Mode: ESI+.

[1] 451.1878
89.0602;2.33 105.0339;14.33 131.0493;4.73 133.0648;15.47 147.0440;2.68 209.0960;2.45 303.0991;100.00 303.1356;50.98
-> No confident match or formula. Retention time: 10.5 min.

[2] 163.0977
81.0453;32.81 [C4H5N2+ loss of C4H6N2] 82.0531;34.42 95.0608;12.89 [C5H7N2+ loss of C3H4N2] 97.0765;17.18 [C5H9N2+ loss of C3H2N2] 98.0718;2.12 120.0558;2.48 121.0762;4.12 [C7H9N2+ loss of CH2N2] 122.0715;100.00 [C6H8N3+ loss of C2H3N] 123.0793;30.42 [C6H9N3+•] 136.0869;46.80 [C7H10N3+ loss of HCN] 140.0818;12.87 163.0977;88.43 [C8H11N4+ (precursor)]
-> Composition C8H11N4+; not identified further. Retention time: 11.3 min.

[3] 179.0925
81.0453;7.80 [C4H5N2+ loss of C4H6N2O] 83.0609;2.20 95.0608;25.20 [C5H7N2+ loss of C3H4N2O] 96.0560;5.65 [C4H6N3+ loss of C4H5NO] 97.0399;3.78 97.0766;4.42 [C5H9N2+ loss of C3H2N2O] 110.0716;5.50 [C5H8N3+ loss of C3H3NO] 111.0918;2.39 120.0557;5.68 [C6H6N3+ loss of C2H5NO] 121.0762;2.24 122.0713;3.20 124.0870;3.24 136.0871;4.97 [C7H10N3+ loss of HNCO] 137.0822;100.00 [C6H9N4+ loss of C2H2O] 138.0663;4.61 [C6H8N3O+ loss of C2H3N] 138.1025;6.00 141.0657;2.48 161.0825;6.76 [C8H9N4+ loss of H2O] 162.1023;4.36 179.0930;22.27 [C8H11N4O+ (precursor)]
-> Composition C8H11N4O+; not identified further. Retention time: 11.3 min.

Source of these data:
Source given for the study: environmental samples
Instrument: Q Exactive
Preparation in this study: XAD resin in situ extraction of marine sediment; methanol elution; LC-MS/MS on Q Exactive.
Extract: XAD resin in situ extraction
Material: marine sediment
Project: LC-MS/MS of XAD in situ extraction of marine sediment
